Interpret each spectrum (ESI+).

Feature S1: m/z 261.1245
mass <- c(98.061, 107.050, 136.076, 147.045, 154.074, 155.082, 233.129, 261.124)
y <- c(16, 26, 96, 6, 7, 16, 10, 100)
ion <- c("C5H8NO+", "C7H7O+ hydroxybenzyl", "C8H10NO+ tyrosine immonium", "C9H7O2+", NA, "C7H11N2O2+", "C13H17N2O2+ (loss of CO)", "C14H17N2O3+ precursor")
Best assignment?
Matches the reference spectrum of cyclo(tyrosyl-prolyl). Formula C14H16N2O3, ion [M+H]+, structure O=C1C(Cc2ccc(O)cc2)N=C(O)C2CCCN12. A positional isomer or stereoisomer could give the same spectrum. RT 8.1 min.

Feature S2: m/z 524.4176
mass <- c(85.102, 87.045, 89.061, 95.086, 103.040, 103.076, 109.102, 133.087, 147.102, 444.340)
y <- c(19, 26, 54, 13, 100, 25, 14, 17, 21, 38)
ion <- c("C6H13+", "C4H7O2+", NA, "C7H11+", "C4H7O3+", "C5H11O2+", "C8H13+", NA, "C7H15O3+", NA)
Best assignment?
Likely formula C27H54O8 ([M+NH4]+, ion C27H58NO8+). Likely class: Carboxylic acids and derivatives. RT 8.1 min.

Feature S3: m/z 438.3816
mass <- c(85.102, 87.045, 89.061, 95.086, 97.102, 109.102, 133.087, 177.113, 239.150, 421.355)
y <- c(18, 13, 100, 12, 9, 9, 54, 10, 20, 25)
ion <- c("C6H13+", "C4H7O2+", NA, "C7H11+", "C7H13+", "C8H13+", NA, NA, "C10H23O6+", "C23H49O6+ (loss of NH3)")
Best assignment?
Likely formula C23H48O6 ([M+NH4]+, ion C23H52NO6+). RT 8.0 min.
Ranked candidates for C23H48O6 [M+NH4]+: 2-[2-[2-[2-(2-tridecoxyethoxy)ethoxy]ethoxy]ethoxy]ethanol, CCCCCCCCCCCCCOCCOCCOCCOCCOCCO 0.30 | other 0.70

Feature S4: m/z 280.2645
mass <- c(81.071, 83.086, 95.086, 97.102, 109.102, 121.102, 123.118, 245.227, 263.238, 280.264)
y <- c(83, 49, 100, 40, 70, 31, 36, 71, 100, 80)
ion <- c("C6H9+", "C6H11+", "C7H11+", "C7H13+", "C8H13+", "C9H13+", "C9H15+", "C18H29+ (loss of H2O + NH3)", "C18H31O+ (loss of NH3)", "C18H34NO+ precursor")
Identity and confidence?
The ion is C18H34NO+. Likely class: Fatty Acyls. RT 7.8 min.

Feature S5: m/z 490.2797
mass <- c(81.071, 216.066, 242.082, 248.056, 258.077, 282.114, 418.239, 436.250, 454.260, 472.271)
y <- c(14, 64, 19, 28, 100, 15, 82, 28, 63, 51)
ion <- c("C6H9+", "C12H10NO3+", "C14H12NO3+", "C12H10NO5+", "C14H12NO4+", NA, "C27H32NO3+ (loss of H8O4)", "C27H34NO4+ (loss of 3 H2O)", "C27H36NO5+ (loss of 2 H2O)", "C27H38NO6+ (loss of H2O)")
What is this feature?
Likely formula C27H39NO7 ([M+H]+, ion C27H40NO7+). RT 7.7 min.

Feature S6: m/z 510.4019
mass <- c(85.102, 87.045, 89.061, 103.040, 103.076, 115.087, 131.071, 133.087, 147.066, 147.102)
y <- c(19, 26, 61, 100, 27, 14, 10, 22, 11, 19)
ion <- c("C6H13+", "C4H7O2+", "C4H9O2+", "C4H7O3+", "C5H11O2+", NA, "C6H11O3+", "C6H13O3+", "C6H11O4+", "C7H15O3+")
Identity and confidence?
Likely formula C26H52O8 ([M+NH4]+, ion C26H56NO8+). RT 7.9 min.
Ranked candidates for C26H52O8 [M+NH4]+: CCCCCCCCCCCCCCOCCOCCOCCOCCOCCOCC(=O)O 0.13 | other 0.87

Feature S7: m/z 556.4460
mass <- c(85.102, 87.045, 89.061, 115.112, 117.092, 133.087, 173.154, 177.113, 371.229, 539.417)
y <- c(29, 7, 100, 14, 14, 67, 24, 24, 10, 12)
ion <- c("C6H13+", "C4H7O2+", "C4H9O2+", "C7H15O+", "C6H13O2+", "C6H13O3+", "C10H21O2+", "C8H17O4+", "C16H35O9+", "C28H59O9+ (loss of NH3)")
Best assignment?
The ion is C28H62NO9+. Likely class: Organooxygen compounds. RT 7.4 min.

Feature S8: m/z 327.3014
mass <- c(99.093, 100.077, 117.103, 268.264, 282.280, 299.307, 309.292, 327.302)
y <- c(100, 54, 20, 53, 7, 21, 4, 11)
ion <- c("C5H11N2+", "C5H10NO+", "C5H13N2O+", "C17H34NO+ (loss of C2H5NO)", "C18H36NO+ (loss of CH3NO)", "C18H39N2O+ (loss of CO)", "C19H37N2O+ (loss of H2O)", "C19H39N2O2+ precursor")
Identity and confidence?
The ion is C19H39N2O2+. RT 7.5 min.

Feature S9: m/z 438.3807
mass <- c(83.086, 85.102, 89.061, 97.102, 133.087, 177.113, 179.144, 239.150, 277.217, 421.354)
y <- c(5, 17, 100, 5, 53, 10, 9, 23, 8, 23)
ion <- c("C6H11+", "C6H13+", NA, "C7H13+", NA, NA, "C12H19O+", "C10H23O6+", NA, "C23H49O6+ (loss of NH3)")
What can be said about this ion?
Likely formula C23H48O6 ([M+NH4]+, ion C23H52NO6+). Likely class: Organooxygen compounds. RT 7.9 min.
Ranked candidates for C23H48O6 [M+NH4]+: 2-[2-[2-[2-(2-tridecoxyethoxy)ethoxy]ethoxy]ethoxy]ethanol, CCCCCCCCCCCCCOCCOCCOCCOCCOCCO 0.30 | other 0.70

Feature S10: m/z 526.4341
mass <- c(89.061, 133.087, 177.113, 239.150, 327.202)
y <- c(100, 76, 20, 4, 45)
ion <- c(NA, NA, NA, "C10H23O6+", "C14H31O8+")
Identity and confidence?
Likely formula C27H56O8 ([M+NH4]+, ion C27H60NO8+). Likely class: Organooxygen compounds. RT 7.8 min.
Ranked candidates for C27H56O8 [M+NH4]+: CCCCCCCCCCCCCOCCOCCOCCOCCOCCOCCOCCO 0.19 | CCCCCCCCCCCC(C)OCCOCCOCCOCCOCCOCCOCCO (in silico) 0.10 | other 0.71

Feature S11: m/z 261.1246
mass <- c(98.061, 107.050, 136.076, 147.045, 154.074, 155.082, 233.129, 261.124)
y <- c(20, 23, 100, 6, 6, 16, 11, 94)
ion <- c("C5H8NO+", "C7H7O+ hydroxybenzyl", "C8H10NO+ tyrosine immonium", "C9H7O2+", NA, "C7H11N2O2+", "C13H17N2O2+ (loss of CO)", "C14H17N2O3+ precursor")
Which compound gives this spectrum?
C14H16N2O3, seen as [M+H]+. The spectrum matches cyclo(tyrosyl-prolyl), O=C1C(Cc2ccc(O)cc2)N=C(O)C2CCCN12 (MSI level 2). RT 7.4 min.

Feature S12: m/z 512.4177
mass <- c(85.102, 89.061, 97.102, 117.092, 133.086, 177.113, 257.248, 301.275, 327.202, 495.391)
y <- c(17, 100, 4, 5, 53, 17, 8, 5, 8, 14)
ion <- c("C6H13+", "C4H9O2+", "C7H13+", "C6H13O2+", "C6H13O3+", "C8H17O4+", "C16H33O2+", NA, "C14H31O8+", "C26H55O8+ (loss of NH3)")
What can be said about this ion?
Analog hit: Polidocanol | CCCCCCCCCCCCOCCOCCOCCOCCOCCOCCOCCOCCOCCO | [M+NH4]+ | delta -88.0524 | -C4H8O2. Ion C26H58NO8+, neutral C26H54O8. The formula is firmer than the structure. RT 7.6 min.

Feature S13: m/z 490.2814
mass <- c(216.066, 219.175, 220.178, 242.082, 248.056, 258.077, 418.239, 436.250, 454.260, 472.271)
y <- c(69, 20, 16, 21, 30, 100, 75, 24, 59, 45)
ion <- c("C12H10NO3+", "C15H23O+", NA, "C14H12NO3+", "C12H10NO5+", "C14H12NO4+", "C27H32NO3+ (loss of H8O4)", "C27H34NO4+ (loss of 3 H2O)", "C27H36NO5+ (loss of 2 H2O)", "C27H38NO6+ (loss of H2O)")
Identity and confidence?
The ion is C27H40NO7+. RT 7.6 min.

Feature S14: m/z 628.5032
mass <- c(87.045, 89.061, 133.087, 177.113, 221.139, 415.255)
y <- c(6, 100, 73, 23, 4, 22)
ion <- c("C4H7O2+", "C4H9O2+", "C6H13O3+", "C8H17O4+", "C10H21O5+", "C18H39O10+")
Annotation?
Likely formula C32H66O10 ([M+NH4]+, ion C32H70NO10+). Likely class: Organooxygen compounds. RT 7.9 min.
Ranked candidates for C32H66O10 [M+NH4]+: CCCCCCCCCCCCCCOCCOCCOCCOCCOCCOCCOCCOCCOCCO 0.50 | other 0.50

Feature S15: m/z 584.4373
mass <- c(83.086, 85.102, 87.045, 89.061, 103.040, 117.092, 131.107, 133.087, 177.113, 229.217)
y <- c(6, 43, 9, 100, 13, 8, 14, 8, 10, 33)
ion <- c("C6H11+", "C6H13+", "C4H7O2+", "C4H9O2+", "C4H7O3+", "C6H13O2+", "C7H15O2+", "C6H13O3+", "C8H17O4+", "C14H29O2+")
Best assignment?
Likely formula C29H58O10 ([M+NH4]+, ion C29H62NO10+). RT 7.8 min.
Ranked candidates for C29H58O10 [M+NH4]+: CCCCCCCCCCCCOCCOCCOCCOCCOCCOCCOCCOCC(=O)OC 0.17 | CCCCCCCCCCOCCOCCOCCOCCOCCOCCOCCOCCC(=O)OCC 0.14 | other 0.69

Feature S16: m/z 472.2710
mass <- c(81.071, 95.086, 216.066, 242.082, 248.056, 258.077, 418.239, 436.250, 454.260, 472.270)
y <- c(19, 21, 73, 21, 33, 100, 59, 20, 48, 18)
ion <- c("C6H9+", "C7H11+", "C12H10NO3+", "C14H12NO3+", "C12H10NO5+", "C14H12NO4+", "C27H32NO3+ (loss of 3 H2O)", "C27H34NO4+ (loss of 2 H2O)", "C27H36NO5+ (loss of H2O)", "C27H38NO6+ precursor")
What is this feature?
The ion is C27H38NO6+. RT 7.6 min.

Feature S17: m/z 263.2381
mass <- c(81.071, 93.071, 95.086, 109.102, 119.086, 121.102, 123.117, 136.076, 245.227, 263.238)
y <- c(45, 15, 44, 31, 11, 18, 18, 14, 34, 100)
ion <- c("C6H9+", "C7H9+", "C7H11+", "C8H13+", "C9H11+", "C9H13+", "C9H15+", NA, "C18H29+ (loss of H2O)", "C18H31O+ precursor")
Which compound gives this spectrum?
The ion is C18H31O+. Likely class: Fatty Acyls. RT 7.9 min.

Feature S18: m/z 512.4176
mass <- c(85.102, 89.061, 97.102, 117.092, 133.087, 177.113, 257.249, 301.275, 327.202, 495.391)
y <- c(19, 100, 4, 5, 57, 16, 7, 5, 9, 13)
ion <- c("C6H13+", "C4H9O2+", "C7H13+", "C6H13O2+", "C6H13O3+", "C8H17O4+", "C16H33O2+", NA, "C14H31O8+", "C26H55O8+ (loss of NH3)")
What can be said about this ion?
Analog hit: Polidocanol | CCCCCCCCCCCCOCCOCCOCCOCCOCCOCCOCCOCCOCCO | [M+NH4]+ | delta -88.0524 | -C4H8O2. Formula C26H54O8, [M+NH4]+. The link is tentative. RT 7.5 min.

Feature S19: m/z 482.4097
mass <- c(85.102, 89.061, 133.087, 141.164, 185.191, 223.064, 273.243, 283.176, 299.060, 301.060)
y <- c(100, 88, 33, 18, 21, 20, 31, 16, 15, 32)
ion <- c("C6H13+", NA, NA, "C10H21+", "C12H25O+", NA, NA, "C12H27O7+", NA, NA)
What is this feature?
Likely formula C25H52O7 ([M+NH4]+, ion C25H56NO7+). Likely class: Organooxygen compounds. RT 7.7 min.

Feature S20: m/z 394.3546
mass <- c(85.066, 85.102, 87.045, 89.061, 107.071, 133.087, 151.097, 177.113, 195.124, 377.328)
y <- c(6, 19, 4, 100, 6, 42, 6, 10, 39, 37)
ion <- c("C5H9O+", "C6H13+", "C4H7O2+", NA, "C4H11O3+", NA, "C6H15O4+", NA, "C8H19O5+", "C21H45O5+ (loss of NH3)")
Best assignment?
Likely formula C21H44O5 ([M+NH4]+, ion C21H48NO5+). Likely class: Organooxygen compounds. RT 7.7 min.
Ranked candidates for C21H44O5 [M+NH4]+: 2-[2-[2-(2-tridecoxyethoxy)ethoxy]ethoxy]ethanol, CCCCCCCCCCCCCOCCOCCOCCOCCO 0.39 | 2-[2-[2-[2-(11-methyldodecoxy)ethoxy]ethoxy]ethoxy]ethanol, CC(C)CCCCCCCCCCOCCOCCOCCOCCO 0.11 | CCCCCCCCCC(C)CCOCCOCCOCCOCCO (in silico) 0.03 | other 0.47

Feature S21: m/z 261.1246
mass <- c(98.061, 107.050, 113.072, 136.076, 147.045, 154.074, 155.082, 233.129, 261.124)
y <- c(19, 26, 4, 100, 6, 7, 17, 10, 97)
ion <- c("C5H8NO+", "C7H7O+ hydroxybenzyl", "C5H9N2O+", "C8H10NO+ tyrosine immonium", "C9H7O2+", NA, "C7H11N2O2+", "C13H17N2O2+ (loss of CO)", "C14H17N2O3+ precursor")
Best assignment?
Putatively cyclo(tyrosyl-prolyl) (C14H16N2O3, [M+H]+): O=C1C(Cc2ccc(O)cc2)N=C(O)C2CCCN12 Stereochemistry is not determined. Belongs to Organic acids and derivatives > Carboxylic acids and derivatives. RT 7.8 min.

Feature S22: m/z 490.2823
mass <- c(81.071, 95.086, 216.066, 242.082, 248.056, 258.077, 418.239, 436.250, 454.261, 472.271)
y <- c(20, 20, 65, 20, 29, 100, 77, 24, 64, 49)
ion <- c("C6H9+", "C7H11+", "C12H10NO3+", "C14H12NO3+", "C12H10NO5+", "C14H12NO4+", "C27H32NO3+ (loss of H8O4)", "C27H34NO4+ (loss of 3 H2O)", "C27H36NO5+ (loss of 2 H2O)", "C27H38NO6+ (loss of H2O)")
Best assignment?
The ion is C27H40NO7+. RT 7.8 min.

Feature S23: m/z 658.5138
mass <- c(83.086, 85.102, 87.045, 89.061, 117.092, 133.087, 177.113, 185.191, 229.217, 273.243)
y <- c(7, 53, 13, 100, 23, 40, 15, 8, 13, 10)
ion <- c("C6H11+", "C6H13+", "C4H7O2+", "C4H9O2+", "C6H13O2+", "C6H13O3+", "C8H17O4+", "C12H25O+", NA, NA)
Best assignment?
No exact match. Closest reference: Polidocanol, CCCCCCCCCCCCOCCOCCOCCOCCOCCOCCOCCOCCOCCO ([M+NH4]+ 600.4681), shifted by +58.0419 (+C3H6O). That gives C33H68O11 ([M+NH4]+). The formula is firmer than the structure. RT 7.6 min.

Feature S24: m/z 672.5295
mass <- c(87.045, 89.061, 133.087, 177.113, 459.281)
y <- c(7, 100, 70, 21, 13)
ion <- c("C4H7O2+", "C4H9O2+", "C6H13O3+", "C8H17O4+", "C20H43O11+")
Which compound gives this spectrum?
Likely formula C34H70O11 ([M+NH4]+, ion C34H74NO11+). Likely class: Organooxygen compounds. RT 7.9 min.
Ranked candidates for C34H70O11 [M+NH4]+: CCCCCCCCCCCCCCOCCOCCOCCOCCOCCOCCOCCOCCOCCOCCO 0.28 | CCCCCCCCCCCCC(C)OCCOCCOCCOCCOCCOCCOCCOCCOCCOCCO (in silico) 0.05 | other 0.67

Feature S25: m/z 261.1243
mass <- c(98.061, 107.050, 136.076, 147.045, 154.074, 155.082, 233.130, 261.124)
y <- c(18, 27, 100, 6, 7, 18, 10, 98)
ion <- c("C5H8NO+", "C7H7O+ hydroxybenzyl", "C8H10NO+ tyrosine immonium", "C9H7O2+", NA, "C7H11N2O2+", "C13H17N2O2+ (loss of CO)", "C14H17N2O3+ precursor")
What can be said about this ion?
Neutral formula C14H16N2O3 ([M+H]+); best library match cyclo(tyrosyl-prolyl), SMILES O=C1C(Cc2ccc(O)cc2)N=C(O)C2CCCN12. RT 8.0 min.

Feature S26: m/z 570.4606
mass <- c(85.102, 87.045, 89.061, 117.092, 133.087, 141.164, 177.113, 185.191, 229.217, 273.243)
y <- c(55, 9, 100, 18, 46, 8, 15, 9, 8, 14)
ion <- c("C6H13+", "C4H7O2+", "C4H9O2+", "C6H13O2+", "C6H13O3+", "C10H21+", "C8H17O4+", "C12H25O+", "C14H29O2+", "C16H33O3+")
What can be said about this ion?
Likely formula C29H60O9 ([M+NH4]+, ion C29H64NO9+). Likely class: Organooxygen compounds. RT 7.6 min.

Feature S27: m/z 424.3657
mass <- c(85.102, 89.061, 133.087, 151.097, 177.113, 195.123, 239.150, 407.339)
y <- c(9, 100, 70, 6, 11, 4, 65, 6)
ion <- c("C6H13+", NA, NA, "C6H15O4+", NA, "C8H19O5+", "C10H23O6+", "C22H47O6+ (loss of NH3)")
Identity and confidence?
[M+NH4]+ of C22H46O6: Laureth-5, CCCCCCCCCCCCOCCOCCOCCOCCOCCO, or an isomer much like it. Likely class: Organooxygen compounds. RT 7.6 min.
Ranked candidates for C22H46O6 [M+NH4]+: Laureth-5, CCCCCCCCCCCCOCCOCCOCCOCCOCCO 0.40 | other 0.60

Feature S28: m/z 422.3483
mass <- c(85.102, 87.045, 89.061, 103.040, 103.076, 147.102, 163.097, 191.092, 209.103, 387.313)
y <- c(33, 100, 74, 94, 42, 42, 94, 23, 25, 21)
ion <- c("C6H13+", "C4H7O2+", NA, "C4H7O3+", "C5H11O2+", "C7H15O3+", "C7H15O4+", "C8H15O5+", "C8H17O6+", "C22H43O5+ (loss of H2O + NH3)")
Identity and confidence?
Likely formula C22H44O6 ([M+NH4]+, ion C22H48NO6+). RT 7.9 min.
Ranked candidates for C22H44O6 [M+NH4]+: 2-[2-[2-(2-tetradecoxyethoxy)ethoxy]ethoxy]acetic acid, CCCCCCCCCCCCCCOCCOCCOCCOCC(=O)O 0.18 | other 0.82

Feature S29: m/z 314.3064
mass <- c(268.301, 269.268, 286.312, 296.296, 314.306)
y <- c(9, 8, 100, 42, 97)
ion <- c("C18H38N+ (loss of CH2O2)", NA, "C18H40NO+ (loss of CO)", "C19H38NO+ (loss of H2O)", "C19H40NO2+ precursor")
Which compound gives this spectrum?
Likely formula C19H39NO2 ([M+H]+, ion C19H40NO2+). RT 8.0 min.

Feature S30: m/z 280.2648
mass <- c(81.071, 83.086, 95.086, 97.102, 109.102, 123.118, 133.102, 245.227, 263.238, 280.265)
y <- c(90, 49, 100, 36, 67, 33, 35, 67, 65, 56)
ion <- c("C6H9+", "C6H11+", "C7H11+", "C7H13+", "C8H13+", "C9H15+", "C10H13+", "C18H29+ (loss of H2O + NH3)", "C18H31O+ (loss of NH3)", "C18H34NO+ precursor")
Annotation?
The ion is C18H34NO+. RT 8.1 min.

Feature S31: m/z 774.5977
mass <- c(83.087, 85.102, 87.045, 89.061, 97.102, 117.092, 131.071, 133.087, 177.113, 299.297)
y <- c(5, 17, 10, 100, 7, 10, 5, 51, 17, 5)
ion <- c("C6H11+", "C6H13+", "C4H7O2+", "C4H9O2+", "C7H13+", "C6H13O2+", "C6H11O3+", "C6H13O3+", "C8H17O4+", "C19H39O2+")
What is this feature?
Likely formula C39H80O13 ([M+NH4]+, ion C39H84NO13+). Likely class: Organooxygen compounds. RT 8.1 min.
Ranked candidates for C39H80O13 [M+NH4]+: CCCCCCCCCCCCCCCOCCOCCOCCOCCOCCOCCOCCOCCOCCOCCOCCOCCO 0.49 | other 0.51

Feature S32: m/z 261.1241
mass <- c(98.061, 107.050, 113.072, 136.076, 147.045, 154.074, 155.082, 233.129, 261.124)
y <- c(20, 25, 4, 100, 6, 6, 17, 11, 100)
ion <- c("C5H8NO+", "C7H7O+ hydroxybenzyl", "C5H9N2O+", "C8H10NO+ tyrosine immonium", "C9H7O2+", NA, "C7H11N2O2+", "C13H17N2O2+ (loss of CO)", "C14H17N2O3+ precursor")
What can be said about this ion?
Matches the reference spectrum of cyclo(tyrosyl-prolyl). Formula C14H16N2O3, ion [M+H]+, structure O=C1C(Cc2ccc(O)cc2)N=C(O)C2CCCN12. RT 7.6 min.

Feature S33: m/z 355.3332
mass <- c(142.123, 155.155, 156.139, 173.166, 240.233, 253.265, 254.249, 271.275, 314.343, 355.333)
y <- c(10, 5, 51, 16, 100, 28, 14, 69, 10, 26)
ion <- c("C8H16NO+", "C9H19N2+", "C9H18NO+", "C9H21N2O+", "C15H30NO+", "C16H33N2+", "C16H32NO+", "C16H35N2O+ (loss of C5H8O)", NA, "C21H43N2O2+ precursor")
What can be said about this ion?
Likely formula C21H42N2O2 ([M+H]+, ion C21H43N2O2+). RT 7.5 min.

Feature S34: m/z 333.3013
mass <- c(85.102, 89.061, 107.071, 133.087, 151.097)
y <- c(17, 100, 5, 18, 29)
ion <- c("C6H13+", NA, "C4H11O3+", NA, "C6H15O4+")
Annotation?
The ion is C19H41O4+. Likely class: Organooxygen compounds. RT 7.6 min.

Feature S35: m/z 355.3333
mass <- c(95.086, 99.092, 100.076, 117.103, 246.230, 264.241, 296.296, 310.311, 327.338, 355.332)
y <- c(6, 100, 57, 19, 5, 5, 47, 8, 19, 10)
ion <- c("C7H11+", "C5H11N2+", "C5H10NO+", "C5H13N2O+", NA, NA, "C19H38NO+ (loss of C2H5NO)", "C20H40NO+ (loss of CH3NO)", "C20H43N2O+ (loss of CO)", "C21H43N2O2+ precursor")
What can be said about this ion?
Likely formula C21H42N2O2 ([M+H]+, ion C21H43N2O2+). RT 7.8 min.

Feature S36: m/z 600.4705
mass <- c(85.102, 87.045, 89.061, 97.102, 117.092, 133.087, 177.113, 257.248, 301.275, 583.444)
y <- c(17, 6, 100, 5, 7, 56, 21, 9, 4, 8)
ion <- c("C6H13+", "C4H7O2+", "C4H9O2+", "C7H13+", "C6H13O2+", "C6H13O3+", "C8H17O4+", "C16H33O2+", "C18H37O3+", "C30H63O10+ (loss of NH3)")
Annotation?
Likely formula C30H62O10 ([M+NH4]+, ion C30H66NO10+). Likely class: Organooxygen compounds. RT 7.6 min.
Ranked candidates for C30H62O10 [M+NH4]+: CCCCCCCCCCOCC(C)OCC(C)OCCOCCOCCOCCOCCOCCOCCO 0.51 | Polidocanol, CCCCCCCCCCCCOCCOCCOCCOCCOCCOCCOCCOCCOCCO 0.03 | other 0.46

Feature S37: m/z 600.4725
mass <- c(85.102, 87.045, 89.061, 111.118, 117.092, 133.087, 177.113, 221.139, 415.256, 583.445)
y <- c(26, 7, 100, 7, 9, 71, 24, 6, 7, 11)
ion <- c("C6H13+", "C4H7O2+", "C4H9O2+", "C8H15+", "C6H13O2+", "C6H13O3+", "C8H17O4+", "C10H21O5+", "C18H39O10+", "C30H63O10+ (loss of NH3)")
What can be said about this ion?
Likely formula C30H62O10 ([M+NH4]+, ion C30H66NO10+). Likely class: Organooxygen compounds. RT 7.4 min.
Ranked candidates for C30H62O10 [M+NH4]+: CCCCCCCCCCOCC(C)OCC(C)OCCOCCOCCOCCOCCOCCOCCO 0.51 | Polidocanol, CCCCCCCCCCCCOCCOCCOCCOCCOCCOCCOCCOCCOCCO 0.03 | other 0.46

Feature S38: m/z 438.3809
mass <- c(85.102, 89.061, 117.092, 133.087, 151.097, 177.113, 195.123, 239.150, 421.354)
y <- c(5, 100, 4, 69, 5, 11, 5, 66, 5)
ion <- c("C6H13+", NA, "C6H13O2+", NA, "C6H15O4+", NA, "C8H19O5+", "C10H23O6+", "C23H49O6+ (loss of NH3)")
Identity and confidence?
Likely formula C23H48O6 ([M+NH4]+, ion C23H52NO6+). Likely class: Organooxygen compounds. RT 7.8 min.
Ranked candidates for C23H48O6 [M+NH4]+: 2-[2-[2-[2-(2-tridecoxyethoxy)ethoxy]ethoxy]ethoxy]ethanol, CCCCCCCCCCCCCOCCOCCOCCOCCOCCO 0.22 | CCCCCCCCCCCC(C)OCCOCCOCCOCCOCCO (in silico) 0.05 | other 0.73

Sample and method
The study covers: Epicoccum, Bacillus
MS platform: Q Exactive
Study design: Crude extracts of fungal and bacterial strains isolated from citrus trees under high citrus greening (HLB) pressure were profiled by LC-MS. All strains inhibited Liberibacter crescens in vitro. The design has no replicated comparison groups.
Preparation in this study: Crude extracts of 1 L cultures grown for 1 week; analysed on a Q Exactive mass spectrometer.
Time: 1 week
Material: crude extract of culture
Project: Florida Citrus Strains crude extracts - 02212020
